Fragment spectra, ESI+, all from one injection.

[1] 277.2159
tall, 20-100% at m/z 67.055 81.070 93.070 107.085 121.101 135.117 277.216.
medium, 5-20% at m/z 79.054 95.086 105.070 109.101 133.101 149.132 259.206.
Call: Composition C18H29O2+; not identified further. Observed at 4.9 min.
Peak assignments: 67.055: C5H7+; 79.054: C6H7+; 81.070: C6H9+; 93.070: C7H9+; 95.086: C7H11+; 105.070: C8H9+; 107.085: C8H11+; 109.101: C8H13+; 121.101: C9H13+; 133.101: C10H13+; 135.117: C10H15+; 149.132: C11H17+; 259.206: C18H27O+ loss of H2O; 277.216: precursor

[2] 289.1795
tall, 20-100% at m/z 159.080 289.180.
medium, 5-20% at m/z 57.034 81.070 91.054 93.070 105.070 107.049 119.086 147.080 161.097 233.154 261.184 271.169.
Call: Composition C18H25O3+; not identified further. Observed at 4.9 min.
Peak assignments: 57.034: C3H5O+; 81.070: C6H9+; 91.054: C7H7+; 93.070: C7H9+; 105.070: C8H9+; 107.049: C7H7O+; 119.086: C9H11+; 147.080: C10H11O+; 159.080: C11H11O+; 161.097: C11H13O+; 233.154: C15H21O2+ loss of C3H4O; 261.184: C17H25O2+ loss of CO; 271.169: C18H23O2+ loss of H2O; 289.180: precursor

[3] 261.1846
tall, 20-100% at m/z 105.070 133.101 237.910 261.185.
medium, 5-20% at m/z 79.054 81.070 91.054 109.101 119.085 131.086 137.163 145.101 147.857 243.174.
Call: Composition C17H25O2+; not identified further. Observed at 4.9 min.
Peak assignments: 79.054: C6H7+; 81.070: C6H9+; 91.054: C7H7+; 105.070: C8H9+; 109.101: C8H13+; 119.085: C9H11+; 131.086: C10H11+; 133.101: C10H13+; 145.101: C11H13+; 243.174: C17H23O+ loss of H2O; 261.185: precursor

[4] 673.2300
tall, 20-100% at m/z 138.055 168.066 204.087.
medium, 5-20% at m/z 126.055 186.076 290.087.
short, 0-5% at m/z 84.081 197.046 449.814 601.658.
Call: Composition C25H41N2O19+; not identified further. Likely class: Organooxygen compounds. Observed at 4.9 min.
Peak assignments: 84.081: C5H10N+; 126.055: C6H8NO2+; 138.055: C7H8NO2+; 168.066: C8H10NO3+; 186.076: C8H12NO4+; 204.087: C8H14NO5+; 290.087: C11H16NO8+
Structure candidates for C25H42N2O20 [M+H-H2O]+, most likely first: beta-Neup5Gc-(2->6)-Galp-(1->4)-GlcpNAc, CC(=O)NC1C(O)OC(CO)C(OC2OC(COC3(C(=O)O)CC(O)C(NC(=O)CO)C(C(O)C(O)CO)O3)C(O)C(O)C2O)C1O 0.09; alpha-Neup5Gc-(2->3)-Galp-(1->4)-GlcNAcp, CC(=O)NC1C(O)OC(CO)C(OC2OC(CO)C(O)C(OC3(C(=O)O)CC(O)C(NC(=O)CO)C(C(O)C(O)CO)O3)C2O)C1O 0.04; none of these 0.87

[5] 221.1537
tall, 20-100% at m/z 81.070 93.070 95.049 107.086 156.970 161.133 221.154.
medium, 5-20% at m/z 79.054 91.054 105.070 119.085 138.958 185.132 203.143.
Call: Composition C14H21O2+; not identified further. Observed at 5.0 min.
Peak assignments: 79.054: C6H7+; 81.070: C6H9+; 91.054: C7H7+; 93.070: C7H9+; 95.049: C6H7O+; 105.070: C8H9+; 107.086: C8H11+; 119.085: C9H11+; 161.133: C12H17+ loss of C2H4O2; 185.132: C14H17+ loss of 2 H2O; 203.143: C14H19O+ loss of H2O; 221.154: precursor

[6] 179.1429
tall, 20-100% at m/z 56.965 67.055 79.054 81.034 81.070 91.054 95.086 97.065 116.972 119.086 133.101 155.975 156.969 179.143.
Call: Composition C12H19O+; not identified further. Observed at 5.0 min.
Peak assignments: 67.055: C5H7+; 79.054: C6H7+; 81.034: C5H5O+ loss of C7H14; 81.070: C6H9+ loss of C6H10O; 91.054: C7H7+ loss of C5H12O; 95.086: C7H11+ loss of C5H8O; 97.065: C6H9O+ loss of C6H10; 119.086: C9H11+ loss of C3H8O; 133.101: C10H13+ loss of C2H6O; 179.143: precursor

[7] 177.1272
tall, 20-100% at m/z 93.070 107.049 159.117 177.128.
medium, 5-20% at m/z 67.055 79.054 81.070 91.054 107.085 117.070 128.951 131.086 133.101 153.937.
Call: Composition C12H17O+; not identified further. Observed at 5.0 min.
Peak assignments: 67.055: C5H7+; 79.054: C6H7+ loss of C6H10O; 81.070: C6H9+ loss of C6H8O; 91.054: C7H7+ loss of C5H10O; 93.070: C7H9+ loss of C5H8O; 107.049: C7H7O+ loss of C5H10; 107.085: C8H11+ loss of C4H6O; 117.070: C9H9+ loss of C3H8O; 131.086: C10H11+ loss of C2H6O; 133.101: C10H13+ loss of C2H4O; 159.117: C12H15+ loss of H2O; 177.128: precursor

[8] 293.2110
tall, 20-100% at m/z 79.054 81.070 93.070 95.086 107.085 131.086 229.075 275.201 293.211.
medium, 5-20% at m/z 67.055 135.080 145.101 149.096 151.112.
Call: Composition C18H29O3+; not identified further. Observed at 5.1 min.
Peak assignments: 67.055: C5H7+; 79.054: C6H7+; 81.070: C6H9+; 93.070: C7H9+; 95.086: C7H11+; 107.085: C8H11+; 131.086: C10H11+; 135.080: C9H11O+; 145.101: C11H13+; 149.096: C10H13O+; 151.112: C10H15O+; 275.201: C18H27O2+ loss of H2O; 293.211: precursor

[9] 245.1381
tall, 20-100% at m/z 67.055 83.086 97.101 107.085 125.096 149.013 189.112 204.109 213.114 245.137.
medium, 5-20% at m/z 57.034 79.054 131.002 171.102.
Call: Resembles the [M+H]+ spectrum of Diethyl 2-methyl-3-oxosuccinate (CCOC(=O)C(=O)C(C)C(=O)OCC, m/z 203.0914); the precursor differs by +C3H6. That gives C12H20O5 ([M+H]+). The scaffold is a hypothesis. Observed at 5.1 min.
Peak assignments: 57.034: C3H5O+; 67.055: C5H7+; 79.054: C6H7+; 83.086: C6H11+; 97.101: C7H13+; 107.085: C8H11+; 125.096: C8H13O+; 171.102: C9H15O3+ loss of C3H6O2; 189.112: C9H17O4+ loss of C3H4O; 245.137: precursor

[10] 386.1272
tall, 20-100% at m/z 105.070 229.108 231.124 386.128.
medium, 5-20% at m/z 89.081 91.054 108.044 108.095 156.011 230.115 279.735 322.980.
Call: Ion C18H20N5O3S+, likely [M+H]+ of C18H19N5O3S; structure open. Observed at 5.2 min.
Peak assignments: 91.054: C7H7+; 105.070: C8H9+; 108.044: C6H6NO+; 156.011: C6H6NO2S+; 229.108: C12H13N4O+; 230.115: C12H14N4O+•; 231.124: C12H15N4O+; 386.128: precursor

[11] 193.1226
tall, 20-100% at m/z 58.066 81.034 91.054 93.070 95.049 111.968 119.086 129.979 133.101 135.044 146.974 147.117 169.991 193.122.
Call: Composition C12H17O2+; not identified further. Observed at 5.2 min.
Peak assignments: 81.034: C5H5O+; 91.054: C7H7+; 93.070: C7H9+; 95.049: C6H7O+ loss of C6H10O; 119.086: C9H11+ loss of C3H6O2; 133.101: C10H13+ loss of C2H4O2; 135.044: C8H7O2+ loss of C4H10; 147.117: C11H15+ loss of CH2O2; 193.122: precursor
Structure candidates for C12H18O3 [M+H-H2O]+, most likely first: 2-furan-octanoic acid, O=C(O)CCCCCCCc1ccco1 0.46; Jasmonic acid, CCC=CCC1C(=O)CCC1CC(=O)O 0.05; none of these 0.49

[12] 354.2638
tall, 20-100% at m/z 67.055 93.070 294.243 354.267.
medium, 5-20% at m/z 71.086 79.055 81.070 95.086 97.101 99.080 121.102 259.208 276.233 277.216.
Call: Composition C20H36NO4+; not identified further. Observed at 5.2 min.
Peak assignments: 67.055: C5H7+; 71.086: C5H11+; 79.055: C6H7+; 81.070: C6H9+; 93.070: C7H9+; 95.086: C7H11+; 97.101: C7H13+; 99.080: C6H11O+; 121.102: C9H13+; 276.233: C18H30NO+ loss of C2H6O3; 277.216: C18H29O2+ loss of C2H7NO2; 294.243: C18H32NO2+ loss of C2H4O2; 354.267: precursor

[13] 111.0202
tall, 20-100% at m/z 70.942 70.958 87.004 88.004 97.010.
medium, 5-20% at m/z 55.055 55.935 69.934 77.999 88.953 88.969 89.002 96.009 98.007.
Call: Not annotated. Observed at 5.2 min.

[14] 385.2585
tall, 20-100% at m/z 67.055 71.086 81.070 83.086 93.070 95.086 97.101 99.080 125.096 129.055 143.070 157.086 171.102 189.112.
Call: Tentative composition C21H37O6+. Observed at 5.2 min.
Peak assignments: 67.055: C5H7+; 71.086: C5H11+; 81.070: C6H9+; 83.086: C6H11+; 93.070: C7H9+; 95.086: C7H11+; 97.101: C7H13+; 99.080: C6H11O+; 125.096: C8H13O+; 129.055: C6H9O3+; 143.070: C7H11O3+; 157.086: C8H13O3+; 171.102: C9H15O3+; 189.112: C9H17O4+

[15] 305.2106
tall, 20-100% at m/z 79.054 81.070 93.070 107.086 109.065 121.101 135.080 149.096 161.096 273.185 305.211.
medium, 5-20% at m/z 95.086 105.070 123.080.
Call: Composition C19H29O3+; not identified further. Observed at 5.3 min.
Peak assignments: 79.054: C6H7+; 81.070: C6H9+; 93.070: C7H9+; 95.086: C7H11+; 105.070: C8H9+; 107.086: C8H11+; 109.065: C7H9O+; 121.101: C9H13+; 123.080: C8H11O+; 135.080: C9H11O+; 149.096: C10H13O+; 161.096: C11H13O+; 273.185: C18H25O2+ loss of CH4O; 305.211: precursor
Structure candidates for C19H28O3 [M+H]+, most likely first: CCC#CCC1C(=O)C=CC1CCCCCCCC(=O)OC 0.10; methyl 12-hexa-1,3-dienoxydodeca-6,9,11-trienoate, CCC=CC=COC=CC=CCC=CCCCCC(=O)OC 0.04; none of these 0.86

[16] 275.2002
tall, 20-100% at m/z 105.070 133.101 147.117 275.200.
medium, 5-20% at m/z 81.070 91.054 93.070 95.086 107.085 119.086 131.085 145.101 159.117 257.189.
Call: Composition C18H27O2+; not identified further. Likely class: Fatty Acyls. Observed at 5.3 min.
Peak assignments: 81.070: C6H9+; 91.054: C7H7+; 93.070: C7H9+; 95.086: C7H11+; 105.070: C8H9+; 107.085: C8H11+; 119.086: C9H11+; 131.085: C10H11+; 133.101: C10H13+; 145.101: C11H13+; 147.117: C11H15+; 159.117: C12H15+; 257.189: C18H25O+ loss of H2O; 275.200: precursor

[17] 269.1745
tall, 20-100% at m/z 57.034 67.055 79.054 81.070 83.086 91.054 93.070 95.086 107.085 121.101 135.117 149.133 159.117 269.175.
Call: Composition C15H25O4+; not identified further. Observed at 5.3 min.
Peak assignments: 57.034: C3H5O+; 67.055: C5H7+; 79.054: C6H7+; 81.070: C6H9+; 83.086: C6H11+; 91.054: C7H7+; 93.070: C7H9+; 95.086: C7H11+; 107.085: C8H11+; 121.101: C9H13+; 135.117: C10H15+; 149.133: C11H17+; 159.117: C12H15+; 269.175: precursor

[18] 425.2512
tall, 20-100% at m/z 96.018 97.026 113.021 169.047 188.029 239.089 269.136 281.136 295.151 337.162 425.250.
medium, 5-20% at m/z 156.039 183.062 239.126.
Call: Ion C21H38NaO7+, likely [M+Na]+ of C21H38O7; structure open. Observed at 5.4 min.
Peak assignments: 97.026: C3H6NaO2+; 113.021: C3H6NaO3+; 169.047: C6H10NaO4+; 183.062: C7H12NaO4+; 239.089: C10H16NaO5+; 239.126: C11H20NaO4+; 269.136: C12H22NaO5+; 281.136: C13H22NaO5+; 295.151: C14H24NaO5+; 337.162: C16H26NaO6+ loss of C5H12O; 425.250: precursor

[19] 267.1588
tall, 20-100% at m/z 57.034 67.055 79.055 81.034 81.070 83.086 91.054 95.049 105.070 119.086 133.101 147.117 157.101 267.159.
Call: Ion C15H23O4+, likely [M+H]+ of C15H22O4; structure open. Observed at 5.4 min.
Peak assignments: 57.034: C3H5O+; 67.055: C5H7+; 79.055: C6H7+; 81.034: C5H5O+; 81.070: C6H9+; 83.086: C6H11+; 91.054: C7H7+; 95.049: C6H7O+; 105.070: C8H9+; 119.086: C9H11+; 133.101: C10H13+; 147.117: C11H15+; 157.101: C12H13+; 267.159: precursor
Structure candidates for C15H22O4 [M+H]+, most likely first: O=C(CCCCCCCc1ccco1)OCC1CO1 (in silico) 0.14; none of these 0.86

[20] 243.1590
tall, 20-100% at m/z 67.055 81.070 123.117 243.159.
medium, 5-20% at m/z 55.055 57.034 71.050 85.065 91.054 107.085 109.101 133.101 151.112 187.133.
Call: Composition C13H23O4+; not identified further. Observed at 5.4 min.
Peak assignments: 55.055: C4H7+; 57.034: C3H5O+; 67.055: C5H7+; 71.050: C4H7O+; 81.070: C6H9+; 85.065: C5H9O+; 91.054: C7H7+; 107.085: C8H11+; 109.101: C8H13+; 123.117: C9H15+; 133.101: C10H13+; 151.112: C10H15O+ loss of C3H8O3; 187.133: C10H19O3+ loss of C3H4O; 243.159: precursor
Structure candidates for C13H22O4 [M+H]+, most likely first: O=C(CCCCCCCC1CO1)OCC1CO1 (in silico) 0.08; none of these 0.92

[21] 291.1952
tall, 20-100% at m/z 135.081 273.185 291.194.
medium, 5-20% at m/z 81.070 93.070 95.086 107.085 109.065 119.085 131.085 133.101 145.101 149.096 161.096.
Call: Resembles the [M+H-2H2O]+ spectrum of FA 18:2;O3 (m/z 293.2111); the precursor differs by -H2. That gives C18H27O3+. The scaffold is a hypothesis. Observed at 5.5 min.
Peak assignments: 81.070: C6H9+; 93.070: C7H9+; 95.086: C7H11+; 107.085: C8H11+; 109.065: C7H9O+; 119.085: C9H11+; 131.085: C10H11+; 133.101: C10H13+; 135.081: C9H11O+; 145.101: C11H13+; 149.096: C10H13O+; 161.096: C11H13O+; 273.185: C18H25O2+ loss of H2O; 291.194: precursor

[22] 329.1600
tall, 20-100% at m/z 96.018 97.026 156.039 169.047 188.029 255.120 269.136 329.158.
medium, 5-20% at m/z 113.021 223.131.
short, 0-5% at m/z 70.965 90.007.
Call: No confident match or formula. Observed at 5.5 min.

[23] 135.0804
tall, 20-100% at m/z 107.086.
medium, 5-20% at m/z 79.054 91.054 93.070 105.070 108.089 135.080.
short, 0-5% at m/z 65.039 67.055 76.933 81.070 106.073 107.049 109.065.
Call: Composition C9H11O+; not identified further. Likely class: Benzene and substituted derivatives. Observed at 5.5 min.
Peak assignments: 79.054: C6H7+ loss of C3H4O; 91.054: C7H7+ loss of C2H4O; 93.070: C7H9+ loss of C2H2O; 105.070: C8H9+ loss of CH2O; 107.086: C8H11+ loss of CO; 135.080: precursor

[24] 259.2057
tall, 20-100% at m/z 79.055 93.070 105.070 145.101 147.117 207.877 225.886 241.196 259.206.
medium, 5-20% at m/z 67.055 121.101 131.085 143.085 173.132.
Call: Composition C18H27O+; not identified further. Observed at 5.5 min.
Peak assignments: 67.055: C5H7+; 79.055: C6H7+; 93.070: C7H9+; 105.070: C8H9+; 121.101: C9H13+; 131.085: C10H11+; 143.085: C11H11+; 145.101: C11H13+; 147.117: C11H15+; 173.132: C13H17+ loss of C5H10O; 241.196: C18H25+ loss of H2O; 259.206: precursor

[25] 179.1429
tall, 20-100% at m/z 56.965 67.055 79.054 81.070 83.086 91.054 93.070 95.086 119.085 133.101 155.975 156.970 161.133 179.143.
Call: Composition C12H19O+; not identified further. Observed at 5.6 min.
Peak assignments: 67.055: C5H7+; 79.054: C6H7+; 81.070: C6H9+ loss of C6H10O; 83.086: C6H11+ loss of C6H8O; 91.054: C7H7+ loss of C5H12O; 93.070: C7H9+ loss of C5H10O; 95.086: C7H11+ loss of C5H8O; 119.085: C9H11+ loss of C3H8O; 133.101: C10H13+ loss of C2H6O; 161.133: C12H17+ loss of H2O; 179.143: precursor

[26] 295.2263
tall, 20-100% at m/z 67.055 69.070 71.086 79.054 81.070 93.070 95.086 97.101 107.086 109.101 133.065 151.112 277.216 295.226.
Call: Composition C18H31O3+; not identified further. Observed at 5.6 min.
Peak assignments: 67.055: C5H7+; 69.070: C5H9+; 71.086: C5H11+; 79.054: C6H7+; 81.070: C6H9+; 93.070: C7H9+; 95.086: C7H11+; 97.101: C7H13+; 107.086: C8H11+; 109.101: C8H13+; 133.065: C9H9O+; 151.112: C10H15O+; 277.216: C18H29O2+ loss of H2O; 295.226: precursor

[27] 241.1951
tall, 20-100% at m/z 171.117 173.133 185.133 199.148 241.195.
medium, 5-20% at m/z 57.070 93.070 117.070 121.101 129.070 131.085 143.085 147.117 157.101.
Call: Composition C18H25+; not identified further. Observed at 5.6 min.
Peak assignments: 57.070: C4H9+; 93.070: C7H9+; 117.070: C9H9+; 121.101: C9H13+; 129.070: C10H9+; 131.085: C10H11+; 143.085: C11H11+ loss of C7H14; 147.117: C11H15+ loss of C7H10; 157.101: C12H13+ loss of C6H12; 171.117: C13H15+ loss of C5H10; 173.133: C13H17+ loss of C5H8; 185.133: C14H17+ loss of C4H8; 199.148: C15H19+ loss of C3H6; 241.195: precursor

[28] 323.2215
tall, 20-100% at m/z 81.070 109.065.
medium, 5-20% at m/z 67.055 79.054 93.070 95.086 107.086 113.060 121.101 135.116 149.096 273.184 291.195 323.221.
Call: Composition C19H31O4+; not identified further. Observed at 5.7 min.
Peak assignments: 67.055: C5H7+; 79.054: C6H7+; 81.070: C6H9+; 93.070: C7H9+; 95.086: C7H11+; 107.086: C8H11+; 109.065: C7H9O+; 113.060: C6H9O2+; 121.101: C9H13+; 135.116: C10H15+; 149.096: C10H13O+; 273.184: C18H25O2+ loss of CH6O2; 291.195: C18H27O3+ loss of CH4O; 323.221: precursor
Structure candidates for C19H30O4 [M+H]+, most likely first: CCC1=C(C=CC(O)CCCCCCCC(=O)OC)CCC1=O 0.06; CCC1C=CC(=O)C1C=CC(O)CCCCCCCC(=O)OC 0.04; none of these 0.90

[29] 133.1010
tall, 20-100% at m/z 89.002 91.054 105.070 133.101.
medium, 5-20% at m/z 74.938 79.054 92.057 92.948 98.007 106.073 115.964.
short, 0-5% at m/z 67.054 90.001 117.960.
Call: Composition C10H13+; not identified further. Observed at 5.7 min.
Peak assignments: 67.054: C5H7+ loss of C5H6; 79.054: C6H7+ loss of C4H6; 91.054: C7H7+ loss of C3H6; 105.070: C8H9+ loss of C2H4; 133.101: precursor

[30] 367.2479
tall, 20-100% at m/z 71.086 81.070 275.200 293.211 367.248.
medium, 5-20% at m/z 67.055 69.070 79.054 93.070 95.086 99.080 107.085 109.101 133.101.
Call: Composition C21H35O5+; not identified further. Observed at 5.7 min.
Peak assignments: 67.055: C5H7+; 69.070: C5H9+; 71.086: C5H11+; 79.054: C6H7+; 81.070: C6H9+; 93.070: C7H9+; 95.086: C7H11+; 99.080: C6H11O+; 107.085: C8H11+; 109.101: C8H13+; 133.101: C10H13+; 275.200: C18H27O2+ loss of C3H8O3; 293.211: C18H29O3+ loss of C3H6O2; 367.248: precursor

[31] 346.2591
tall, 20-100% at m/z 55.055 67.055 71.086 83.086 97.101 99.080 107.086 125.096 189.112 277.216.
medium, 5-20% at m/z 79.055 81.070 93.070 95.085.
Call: Composition C18H36NO5+; not identified further. Observed at 5.7 min.
Peak assignments: 55.055: C4H7+; 67.055: C5H7+; 71.086: C5H11+; 79.055: C6H7+; 81.070: C6H9+; 83.086: C6H11+; 93.070: C7H9+; 95.085: C7H11+; 97.101: C7H13+; 99.080: C6H11O+; 107.086: C8H11+; 125.096: C8H13O+; 189.112: C9H17O4+

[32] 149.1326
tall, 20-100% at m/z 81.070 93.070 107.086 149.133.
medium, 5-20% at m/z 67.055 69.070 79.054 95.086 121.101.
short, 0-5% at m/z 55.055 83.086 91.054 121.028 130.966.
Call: Composition C11H17+; not identified further. Observed at 5.7 min.
Peak assignments: 55.055: C4H7+ loss of C7H10; 67.055: C5H7+ loss of C6H10; 69.070: C5H9+ loss of C6H8; 79.054: C6H7+ loss of C5H10; 81.070: C6H9+ loss of C5H8; 83.086: C6H11+ loss of C5H6; 91.054: C7H7+ loss of C4H10; 93.070: C7H9+ loss of C4H8; 95.086: C7H11+ loss of C4H6; 107.086: C8H11+ loss of C3H6; 121.101: C9H13+ loss of C2H4; 149.133: precursor

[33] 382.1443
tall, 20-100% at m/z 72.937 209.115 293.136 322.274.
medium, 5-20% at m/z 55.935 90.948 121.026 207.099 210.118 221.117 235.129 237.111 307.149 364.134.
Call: Not annotated. Observed at 5.8 min.

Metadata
Sample origin: Mus musculus
MS platform: Q Exactive
Method: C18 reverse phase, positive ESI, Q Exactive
Sex: female
Extract: methanol-water (1:1)
Material: ovary
Dataset: ABX 3D Mouse Plates 17-21
Keywords: Antibiotics, mouse models
